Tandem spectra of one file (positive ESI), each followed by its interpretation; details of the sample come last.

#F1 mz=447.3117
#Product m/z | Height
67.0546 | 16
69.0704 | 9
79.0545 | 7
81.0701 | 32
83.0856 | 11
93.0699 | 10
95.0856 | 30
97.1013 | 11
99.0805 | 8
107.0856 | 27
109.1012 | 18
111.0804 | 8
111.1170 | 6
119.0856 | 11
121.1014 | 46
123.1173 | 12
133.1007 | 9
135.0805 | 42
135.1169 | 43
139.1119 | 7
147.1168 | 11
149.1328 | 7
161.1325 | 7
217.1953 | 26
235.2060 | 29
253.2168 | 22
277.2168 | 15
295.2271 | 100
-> Level 4: C27H43O5+. RT 668 s.
Peaks: 67.0546 C5H7+ | 69.0704 C5H9+ | 79.0545 C6H7+ | 81.0701 C6H9+ | 83.0856 C6H11+ | 93.0699 C7H9+ | 95.0856 C7H11+ | 97.1013 C7H13+ | 99.0805 C6H11O+ | 107.0856 C8H11+ | 109.1012 C8H13+ | 111.0804 C7H11O+ | 111.1170 C8H15+ | 119.0856 C9H11+ | 121.1014 C9H13+ | 123.1173 C9H15+ | 133.1007 C10H13+ | 135.0805 C9H11O+ | 135.1169 C10H15+ | 139.1119 C9H15O+ | 147.1168 C11H15+ | 149.1328 C11H17+ | 161.1325 C12H17+ | 217.1953 C16H25+ | 235.2060 C16H27O+ | 253.2168 C16H29O2+ | 277.2168 C18H29O2+ | 295.2271 C18H31O3+

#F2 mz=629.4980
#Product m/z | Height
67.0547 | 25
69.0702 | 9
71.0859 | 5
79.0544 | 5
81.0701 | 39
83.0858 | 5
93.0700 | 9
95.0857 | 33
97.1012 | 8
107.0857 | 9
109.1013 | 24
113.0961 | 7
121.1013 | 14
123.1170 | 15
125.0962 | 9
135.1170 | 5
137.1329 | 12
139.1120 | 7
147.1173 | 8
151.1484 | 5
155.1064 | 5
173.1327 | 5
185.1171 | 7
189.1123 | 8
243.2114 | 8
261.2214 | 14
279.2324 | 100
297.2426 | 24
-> Composition C36H69O8+; not identified further. RT 674 s.
Peaks: 67.0547 C5H7+ | 69.0702 C5H9+ | 71.0859 C5H11+ | 79.0544 C6H7+ | 81.0701 C6H9+ | 83.0858 C6H11+ | 93.0700 C7H9+ | 95.0857 C7H11+ | 97.1012 C7H13+ | 107.0857 C8H11+ | 109.1013 C8H13+ | 113.0961 C7H13O+ | 121.1013 C9H13+ | 123.1170 C9H15+ | 125.0962 C8H13O+ | 135.1170 C10H15+ | 137.1329 C10H17+ | 139.1120 C9H15O+ | 147.1173 C11H15+ | 151.1484 C11H19+ | 155.1064 C9H15O2+ | 173.1327 C13H17+ | 185.1171 C10H17O3+ | 189.1123 C9H17O4+ | 243.2114 C18H27+ | 261.2214 C18H29O+ | 279.2324 C18H31O2+ | 297.2426 C18H33O3+

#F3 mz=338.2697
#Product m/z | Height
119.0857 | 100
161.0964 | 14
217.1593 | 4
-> Ion formula probably C20H36NO3+. Another ion of the same compound would help confirm this. RT 677 s.
Peaks: 119.0857 C9H11+ | 161.0964 C11H13O+

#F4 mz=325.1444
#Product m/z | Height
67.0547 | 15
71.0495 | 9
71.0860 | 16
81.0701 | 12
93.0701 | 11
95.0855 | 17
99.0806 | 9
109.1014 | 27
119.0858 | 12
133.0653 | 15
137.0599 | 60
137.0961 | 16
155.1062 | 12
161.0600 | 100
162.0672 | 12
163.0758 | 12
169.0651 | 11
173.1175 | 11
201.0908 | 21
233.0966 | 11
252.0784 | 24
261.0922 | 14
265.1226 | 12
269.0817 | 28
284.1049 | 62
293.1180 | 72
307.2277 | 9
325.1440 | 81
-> Composition C20H21O4+; not identified further. RT 678 s.
Peaks: 67.0547 C5H7+ | 71.0495 C4H7O+ | 71.0860 C5H11+ | 81.0701 C6H9+ | 93.0701 C7H9+ | 95.0855 C7H11+ | 99.0806 C6H11O+ | 109.1014 C8H13+ | 119.0858 C9H11+ | 133.0653 C9H9O+ | 137.0599 C8H9O2+ | 137.0961 C9H13O+ | 155.1062 C9H15O2+ | 161.0600 C10H9O2+ | 162.0672 C10H10O2+• | 163.0758 C10H11O2+ | 169.0651 C12H9O+ | 201.0908 C13H13O2+ | 233.0966 C17H13O+ (loss of C3H8O3) | 252.0784 C16H12O3+• | 261.0922 C18H13O2+ (loss of C2H8O2) | 265.1226 C18H17O2+ (loss of C2H4O2) | 269.0817 C16H13O4+ (loss of C4H8) | 284.1049 C17H16O4+• | 293.1180 C19H17O3+ (loss of CH4O) | 325.1440 C20H21O4+ precursor

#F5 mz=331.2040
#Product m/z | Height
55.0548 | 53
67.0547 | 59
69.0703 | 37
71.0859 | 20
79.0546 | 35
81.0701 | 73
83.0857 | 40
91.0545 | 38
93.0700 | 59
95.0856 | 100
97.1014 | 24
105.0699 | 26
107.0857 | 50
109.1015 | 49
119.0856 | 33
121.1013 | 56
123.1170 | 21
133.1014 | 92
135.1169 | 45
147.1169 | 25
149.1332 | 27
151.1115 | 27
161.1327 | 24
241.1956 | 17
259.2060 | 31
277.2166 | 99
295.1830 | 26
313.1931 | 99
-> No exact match. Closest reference: FA 18:2;O ([M+H]+ 297.2424), shifted by +33.9610 (+Cl -H). Formula C18H31ClO3, [M+H]+. The formula is firmer than the structure. RT 687 s.
Peaks: 55.0548 C4H7+ | 67.0547 C5H7+ | 69.0703 C5H9+ | 71.0859 C5H11+ | 79.0546 C6H7+ | 81.0701 C6H9+ | 83.0857 C6H11+ | 91.0545 C7H7+ | 93.0700 C7H9+ | 95.0856 C7H11+ | 97.1014 C7H13+ | 105.0699 C8H9+ | 107.0857 C8H11+ | 109.1015 C8H13+ | 119.0856 C9H11+ | 121.1013 C9H13+ | 123.1170 C9H15+ | 133.1014 C10H13+ | 135.1169 C10H15+ | 147.1169 C11H15+ | 149.1332 C11H17+ | 161.1327 C12H17+ | 295.1830 C18H28ClO+ (loss of 2 H2O) | 313.1931 C18H30ClO2+ (loss of H2O)

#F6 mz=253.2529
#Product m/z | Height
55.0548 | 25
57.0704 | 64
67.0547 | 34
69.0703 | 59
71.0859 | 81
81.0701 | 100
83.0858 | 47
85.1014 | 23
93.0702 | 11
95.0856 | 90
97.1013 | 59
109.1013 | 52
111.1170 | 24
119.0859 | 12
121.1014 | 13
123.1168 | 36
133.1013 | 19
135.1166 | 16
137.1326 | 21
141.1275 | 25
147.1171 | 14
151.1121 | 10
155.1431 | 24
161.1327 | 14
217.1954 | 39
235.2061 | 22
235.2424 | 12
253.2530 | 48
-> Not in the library, but it fragments like FA 18:1 offset by -30.0106 = -CH2O. Likely C17H32O, observed as [M+H]+. The formula is firmer than the structure. RT 690 s.
Peaks: 55.0548 C4H7+ | 57.0704 C4H9+ | 67.0547 C5H7+ | 69.0703 C5H9+ | 71.0859 C5H11+ | 81.0701 C6H9+ | 83.0858 C6H11+ | 85.1014 C6H13+ | 93.0702 C7H9+ | 95.0856 C7H11+ | 97.1013 C7H13+ | 109.1013 C8H13+ | 111.1170 C8H15+ | 121.1014 C9H13+ | 123.1168 C9H15+ | 135.1166 C10H15+ | 137.1326 C10H17+ | 141.1275 C9H17O+ | 155.1431 C10H19O+ (loss of C7H14) | 235.2424 C17H31+ (loss of H2O) | 253.2530 C17H33O+ precursor

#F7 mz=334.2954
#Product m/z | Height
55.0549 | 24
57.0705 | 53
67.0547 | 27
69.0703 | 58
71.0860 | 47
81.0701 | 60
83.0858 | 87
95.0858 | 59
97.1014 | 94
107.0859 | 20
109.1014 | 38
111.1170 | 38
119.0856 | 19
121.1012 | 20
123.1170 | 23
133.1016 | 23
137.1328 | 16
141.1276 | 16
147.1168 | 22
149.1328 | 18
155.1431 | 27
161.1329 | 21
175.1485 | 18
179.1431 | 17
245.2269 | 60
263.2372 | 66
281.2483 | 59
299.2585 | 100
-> Level 3: C18H36O4 | [M+NH4]+ | 9,10-Dihydroxystearic acid or isomer | CCCCCCCCC(O)C(O)CCCCCCCC(=O)O The spectrum does not place double bonds or branches. RT 691 s.
Peaks: 55.0549 C4H7+ | 57.0705 C4H9+ | 67.0547 C5H7+ | 69.0703 C5H9+ | 71.0860 C5H11+ | 81.0701 C6H9+ | 83.0858 C6H11+ | 95.0858 C7H11+ | 97.1014 C7H13+ | 109.1014 C8H13+ | 245.2269 C18H29+ (loss of H11NO4) | 263.2372 C18H31O+ (loss of H9NO3) | 281.2483 C18H33O2+ (loss of 2 H2O + NH3) | 299.2585 C18H35O3+ (loss of H2O + NH3)

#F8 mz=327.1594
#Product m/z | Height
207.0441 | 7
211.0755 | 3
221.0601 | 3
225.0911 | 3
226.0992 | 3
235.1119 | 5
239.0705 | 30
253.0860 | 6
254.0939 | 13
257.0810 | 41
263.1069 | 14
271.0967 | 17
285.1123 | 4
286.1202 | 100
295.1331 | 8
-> Composition C20H23O4+; not identified further. RT 696 s.
Peaks: 235.1119 C17H15O+ (loss of C3H8O3) | 239.0705 C15H11O3+ (loss of C5H12O) | 253.0860 C16H13O3+ (loss of C4H10O) | 254.0939 C16H14O3+• | 257.0810 C15H13O4+ (loss of C5H10) | 263.1069 C18H15O2+ (loss of C2H8O2) | 271.0967 C16H15O4+ (loss of C4H8) | 286.1202 C17H18O4+• | 295.1331 C19H19O3+ (loss of CH4O)

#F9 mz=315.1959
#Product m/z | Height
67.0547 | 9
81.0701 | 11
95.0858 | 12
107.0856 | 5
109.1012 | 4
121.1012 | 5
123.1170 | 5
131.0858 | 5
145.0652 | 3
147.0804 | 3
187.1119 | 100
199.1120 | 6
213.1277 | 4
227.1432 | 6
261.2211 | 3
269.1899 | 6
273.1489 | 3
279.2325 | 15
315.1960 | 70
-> Ion C20H27O3+, likely [M+H]+ of C20H26O3; structure open. RT 698 s.
Peaks: 67.0547 C5H7+ | 81.0701 C6H9+ | 95.0858 C7H11+ | 107.0856 C8H11+ | 121.1012 C9H13+ | 123.1170 C9H15+ | 131.0858 C10H11+ | 187.1119 C13H15O+ | 199.1120 C14H15O+ | 227.1432 C16H19O+ (loss of C4H8O2) | 269.1899 C19H25O+ (loss of CH2O2) | 315.1960 C20H27O3+ precursor
Candidates for C20H26O3 [M+H]+, with the chance of each: CC(C)c1ccc2c(c1)C(=O)CC1C(C)(C(=O)O)CCCC21C (19%) | CC(C)c1ccc2c(c1)C(=O)CC1C(C)(OC=O)CCCC21C (11%) | CC(C)c1ccc2c(c1)CC(=O)C1C(C)(C(=O)O)CCCC21C (4%) | CC(C)c1ccc2c(c1)C(=O)CC1(C)C(C(=O)O)CCCC21C (3%) | something else (63%)

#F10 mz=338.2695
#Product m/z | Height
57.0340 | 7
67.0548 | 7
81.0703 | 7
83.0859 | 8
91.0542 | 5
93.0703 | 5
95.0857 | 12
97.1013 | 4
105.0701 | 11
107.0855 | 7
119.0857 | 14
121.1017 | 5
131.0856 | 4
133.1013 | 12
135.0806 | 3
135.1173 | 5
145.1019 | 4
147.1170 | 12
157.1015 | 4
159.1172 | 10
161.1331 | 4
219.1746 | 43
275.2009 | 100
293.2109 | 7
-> Composition C20H36NO3+; not identified further. RT 699 s.
Peaks: 57.0340 C3H5O+ | 67.0548 C5H7+ | 81.0703 C6H9+ | 83.0859 C6H11+ | 91.0542 C7H7+ | 93.0703 C7H9+ | 95.0857 C7H11+ | 105.0701 C8H9+ | 107.0855 C8H11+ | 119.0857 C9H11+ | 121.1017 C9H13+ | 131.0856 C10H11+ | 133.1013 C10H13+ | 135.1173 C10H15+ | 145.1019 C11H13+ | 147.1170 C11H15+ | 159.1172 C12H15+ | 219.1746 C15H23O+ | 275.2009 C18H27O2+ (loss of C2H9NO) | 293.2109 C18H29O3+ (loss of C2H7N)

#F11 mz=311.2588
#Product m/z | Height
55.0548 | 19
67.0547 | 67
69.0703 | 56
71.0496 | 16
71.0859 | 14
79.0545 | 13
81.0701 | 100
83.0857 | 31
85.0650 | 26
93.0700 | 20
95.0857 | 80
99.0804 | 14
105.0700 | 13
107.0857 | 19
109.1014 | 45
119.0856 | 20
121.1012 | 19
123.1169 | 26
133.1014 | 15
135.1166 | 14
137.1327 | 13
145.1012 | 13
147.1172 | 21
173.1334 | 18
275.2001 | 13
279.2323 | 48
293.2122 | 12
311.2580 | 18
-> Composition C19H35O3+; not identified further. RT 704 s.
Peaks: 55.0548 C4H7+ | 67.0547 C5H7+ | 69.0703 C5H9+ | 71.0496 C4H7O+ | 71.0859 C5H11+ | 79.0545 C6H7+ | 81.0701 C6H9+ | 83.0857 C6H11+ | 85.0650 C5H9O+ | 93.0700 C7H9+ | 95.0857 C7H11+ | 99.0804 C6H11O+ | 105.0700 C8H9+ | 107.0857 C8H11+ | 109.1014 C8H13+ | 119.0856 C9H11+ | 121.1012 C9H13+ | 123.1169 C9H15+ | 133.1014 C10H13+ | 135.1166 C10H15+ | 137.1327 C10H17+ | 145.1012 C11H13+ | 147.1172 C11H15+ | 279.2323 C18H31O2+ (loss of CH4O) | 311.2580 C19H35O3+ precursor

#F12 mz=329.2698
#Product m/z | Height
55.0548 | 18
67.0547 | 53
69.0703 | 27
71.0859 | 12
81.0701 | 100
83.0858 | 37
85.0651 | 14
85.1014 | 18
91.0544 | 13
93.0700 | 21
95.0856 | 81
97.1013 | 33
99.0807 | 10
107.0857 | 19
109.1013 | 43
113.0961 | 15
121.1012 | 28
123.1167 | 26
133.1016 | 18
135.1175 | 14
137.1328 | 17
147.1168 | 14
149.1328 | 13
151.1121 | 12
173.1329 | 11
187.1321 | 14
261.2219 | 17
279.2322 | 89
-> Ion C19H37O4+, likely [M+H]+ of C19H36O4; structure open. RT 704 s.
Peaks: 55.0548 C4H7+ | 67.0547 C5H7+ | 69.0703 C5H9+ | 71.0859 C5H11+ | 81.0701 C6H9+ | 83.0858 C6H11+ | 85.0651 C5H9O+ | 85.1014 C6H13+ | 91.0544 C7H7+ | 93.0700 C7H9+ | 95.0856 C7H11+ | 97.1013 C7H13+ | 99.0807 C6H11O+ | 107.0857 C8H11+ | 109.1013 C8H13+ | 113.0961 C7H13O+ | 121.1012 C9H13+ | 123.1167 C9H15+ | 133.1016 C10H13+ | 135.1175 C10H15+ | 137.1328 C10H17+ | 147.1168 C11H15+ | 149.1328 C11H17+ | 151.1121 C10H15O+ | 173.1329 C13H17+ | 261.2219 C18H29O+ (loss of CH8O3) | 279.2322 C18H31O2+ (loss of CH6O2)

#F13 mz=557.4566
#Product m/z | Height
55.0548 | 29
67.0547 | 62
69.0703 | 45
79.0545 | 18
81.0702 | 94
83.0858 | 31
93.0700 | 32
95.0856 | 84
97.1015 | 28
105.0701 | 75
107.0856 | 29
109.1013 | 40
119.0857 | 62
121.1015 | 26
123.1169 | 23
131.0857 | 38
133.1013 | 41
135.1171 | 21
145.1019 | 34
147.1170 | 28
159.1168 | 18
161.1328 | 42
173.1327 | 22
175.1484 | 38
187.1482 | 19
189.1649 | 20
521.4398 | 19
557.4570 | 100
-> Ion formula probably C36H61O4+. RT 705 s.
Peaks: 55.0548 C4H7+ | 67.0547 C5H7+ | 69.0703 C5H9+ | 79.0545 C6H7+ | 81.0702 C6H9+ | 83.0858 C6H11+ | 93.0700 C7H9+ | 95.0856 C7H11+ | 97.1015 C7H13+ | 105.0701 C8H9+ | 107.0856 C8H11+ | 109.1013 C8H13+ | 119.0857 C9H11+ | 121.1015 C9H13+ | 123.1169 C9H15+ | 131.0857 C10H11+ | 133.1013 C10H13+ | 135.1171 C10H15+ | 145.1019 C11H13+ | 147.1170 C11H15+ | 159.1168 C12H15+ | 161.1328 C12H17+ | 173.1327 C13H17+ | 175.1484 C13H19+ | 187.1482 C14H19+ | 189.1649 C14H21+ | 557.4570 C36H61O4+ precursor

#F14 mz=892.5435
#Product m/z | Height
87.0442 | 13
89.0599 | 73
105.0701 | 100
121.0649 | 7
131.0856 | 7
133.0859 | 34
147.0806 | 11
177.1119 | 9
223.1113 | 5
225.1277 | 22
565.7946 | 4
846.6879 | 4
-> Ion C48H78NO14+, likely [M+NH4]+ of C48H74O14; structure open. Likely class: Benzene and substituted derivatives. RT 708 s.
Peaks: 87.0442 C4H7O2+ | 105.0701 C8H9+ | 121.0649 C8H9O+ | 131.0856 C10H11+ | 147.0806 C10H11O+ | 223.1113 C16H15O+ | 225.1277 C16H17O+
Candidates for C48H74O14 [M+NH4]+, with the chance of each: CC(c1ccccc1)c1ccc(OCCOCCOCCOCCOCCOCCOCCOCCOCCOCCOCCOCCOCCO)c(C(C)c2ccccc2)c1 (30%) | something else (70%)

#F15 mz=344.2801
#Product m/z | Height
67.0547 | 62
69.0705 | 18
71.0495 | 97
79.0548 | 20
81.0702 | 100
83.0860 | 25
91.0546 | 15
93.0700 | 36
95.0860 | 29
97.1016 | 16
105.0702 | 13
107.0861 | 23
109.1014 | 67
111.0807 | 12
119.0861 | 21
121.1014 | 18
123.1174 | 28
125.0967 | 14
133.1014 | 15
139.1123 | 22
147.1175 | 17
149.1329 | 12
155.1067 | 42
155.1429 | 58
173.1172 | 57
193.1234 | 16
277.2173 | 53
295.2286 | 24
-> Composition C19H38NO4+; not identified further. RT 712 s.
Peaks: 67.0547 C5H7+ | 69.0705 C5H9+ | 71.0495 C4H7O+ | 79.0548 C6H7+ | 81.0702 C6H9+ | 83.0860 C6H11+ | 91.0546 C7H7+ | 93.0700 C7H9+ | 95.0860 C7H11+ | 97.1016 C7H13+ | 105.0702 C8H9+ | 107.0861 C8H11+ | 109.1014 C8H13+ | 111.0807 C7H11O+ | 119.0861 C9H11+ | 121.1014 C9H13+ | 123.1174 C9H15+ | 125.0967 C8H13O+ | 133.1014 C10H13+ | 139.1123 C9H15O+ | 147.1175 C11H15+ | 149.1329 C11H17+ | 155.1067 C9H15O2+ | 155.1429 C10H19O+ | 173.1172 C9H17O3+ | 277.2173 C18H29O2+ (loss of CH9NO2)

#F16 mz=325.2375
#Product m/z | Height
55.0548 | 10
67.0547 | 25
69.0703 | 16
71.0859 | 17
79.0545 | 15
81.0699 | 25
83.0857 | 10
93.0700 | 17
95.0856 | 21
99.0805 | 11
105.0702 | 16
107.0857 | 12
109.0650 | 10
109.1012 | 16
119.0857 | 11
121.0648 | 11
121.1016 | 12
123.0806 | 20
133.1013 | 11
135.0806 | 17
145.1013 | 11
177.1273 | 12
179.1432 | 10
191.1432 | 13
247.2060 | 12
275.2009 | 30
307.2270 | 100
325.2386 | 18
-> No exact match. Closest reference: FA 18:2;O3 ([M+H-H2O]+ 311.2217), shifted by +14.0157 (+CH2). That gives C19H33O4+. The formula is firmer than the structure. RT 715 s.
Peaks: 55.0548 C4H7+ | 67.0547 C5H7+ | 69.0703 C5H9+ | 79.0545 C6H7+ | 81.0699 C6H9+ | 83.0857 C6H11+ | 93.0700 C7H9+ | 95.0856 C7H11+ | 105.0702 C8H9+ | 107.0857 C8H11+ | 109.0650 C7H9O+ | 109.1012 C8H13+ | 119.0857 C9H11+ | 121.1016 C9H13+ | 123.0806 C8H11O+ | 133.1013 C10H13+ | 135.0806 C9H11O+ | 145.1013 C11H13+ | 177.1273 C12H17O+ | 179.1432 C12H19O+ | 191.1432 C13H19O+ | 275.2009 C18H27O2+ (loss of CH6O2) | 307.2270 C19H31O3+ (loss of H2O) | 325.2386 C19H33O4+ precursor

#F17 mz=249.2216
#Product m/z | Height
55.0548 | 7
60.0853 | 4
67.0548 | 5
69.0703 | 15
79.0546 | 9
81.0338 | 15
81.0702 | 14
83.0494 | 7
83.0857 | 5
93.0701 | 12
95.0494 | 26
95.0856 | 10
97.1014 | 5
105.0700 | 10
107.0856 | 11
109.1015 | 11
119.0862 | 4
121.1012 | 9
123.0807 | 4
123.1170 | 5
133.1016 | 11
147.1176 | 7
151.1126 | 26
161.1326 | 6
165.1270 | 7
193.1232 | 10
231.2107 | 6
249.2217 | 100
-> Composition C17H29O+; not identified further. RT 717 s.
Peaks: 55.0548 C4H7+ | 67.0548 C5H7+ | 69.0703 C5H9+ | 79.0546 C6H7+ | 81.0338 C5H5O+ | 81.0702 C6H9+ | 83.0494 C5H7O+ | 83.0857 C6H11+ | 93.0701 C7H9+ | 95.0494 C6H7O+ | 95.0856 C7H11+ | 97.1014 C7H13+ | 105.0700 C8H9+ | 107.0856 C8H11+ | 109.1015 C8H13+ | 119.0862 C9H11+ | 121.1012 C9H13+ | 123.0807 C8H11O+ | 123.1170 C9H15+ | 133.1016 C10H13+ | 147.1176 C11H15+ | 151.1126 C10H15O+ (loss of C7H14) | 161.1326 C12H17+ (loss of C5H12O) | 165.1270 C11H17O+ (loss of C6H12) | 231.2107 C17H27+ (loss of H2O) | 249.2217 C17H29O+ precursor

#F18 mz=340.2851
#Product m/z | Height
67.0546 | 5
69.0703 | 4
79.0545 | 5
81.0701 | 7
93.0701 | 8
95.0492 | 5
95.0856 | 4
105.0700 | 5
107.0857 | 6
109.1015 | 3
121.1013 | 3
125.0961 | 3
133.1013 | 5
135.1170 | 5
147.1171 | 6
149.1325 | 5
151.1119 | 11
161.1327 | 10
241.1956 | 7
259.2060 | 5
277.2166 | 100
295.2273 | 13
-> Composition C20H38NO3+; not identified further. RT 717 s.
Peaks: 67.0546 C5H7+ | 69.0703 C5H9+ | 79.0545 C6H7+ | 81.0701 C6H9+ | 93.0701 C7H9+ | 95.0492 C6H7O+ | 95.0856 C7H11+ | 105.0700 C8H9+ | 107.0857 C8H11+ | 133.1013 C10H13+ | 135.1170 C10H15+ | 147.1171 C11H15+ | 149.1325 C11H17+ | 151.1119 C10H15O+ | 161.1327 C12H17+ | 241.1956 C18H25+ (loss of C2H13NO3) | 259.2060 C18H27O+ (loss of C2H11NO2) | 277.2166 C18H29O2+ (loss of C2H9NO) | 295.2273 C18H31O3+ (loss of C2H7N)

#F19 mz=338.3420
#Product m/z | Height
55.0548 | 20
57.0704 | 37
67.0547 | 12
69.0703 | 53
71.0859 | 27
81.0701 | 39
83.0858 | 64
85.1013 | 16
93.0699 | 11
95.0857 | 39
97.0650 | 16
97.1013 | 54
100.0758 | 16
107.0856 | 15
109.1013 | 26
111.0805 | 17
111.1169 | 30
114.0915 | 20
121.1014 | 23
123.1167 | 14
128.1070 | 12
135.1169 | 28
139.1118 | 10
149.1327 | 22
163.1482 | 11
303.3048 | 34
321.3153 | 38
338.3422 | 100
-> Composition C22H44NO+; not identified further. May be an in-source fragment. RT 837 s.
Peaks: 55.0548 C4H7+ | 57.0704 C4H9+ | 67.0547 C5H7+ | 69.0703 C5H9+ | 71.0859 C5H11+ | 81.0701 C6H9+ | 83.0858 C6H11+ | 85.1013 C6H13+ | 93.0699 C7H9+ | 95.0857 C7H11+ | 97.0650 C6H9O+ | 97.1013 C7H13+ | 100.0758 C5H10NO+ | 107.0856 C8H11+ | 109.1013 C8H13+ | 111.0805 C7H11O+ | 111.1169 C8H15+ | 114.0915 C6H12NO+ | 121.1014 C9H13+ | 123.1167 C9H15+ | 128.1070 C7H14NO+ | 135.1169 C10H15+ | 139.1118 C9H15O+ | 149.1327 C11H17+ | 163.1482 C12H19+ | 303.3048 C22H39+ (loss of H2O + NH3) | 321.3153 C22H41O+ (loss of NH3) | 338.3422 C22H44NO+ precursor

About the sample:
Source given for the study: 818|Bacteroides thetaiotaomicron
MS platform: Q Exactive
Study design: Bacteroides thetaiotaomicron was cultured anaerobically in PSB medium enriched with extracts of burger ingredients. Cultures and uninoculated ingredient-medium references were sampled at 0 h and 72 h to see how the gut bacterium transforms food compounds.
Sample metadata: method: C18 reverse phase, positive mode, Q Exactive; extract: C18 SPE, methanol-water (1:1); medium: PSB; treatment: Pickles extract; time: 72 h
Data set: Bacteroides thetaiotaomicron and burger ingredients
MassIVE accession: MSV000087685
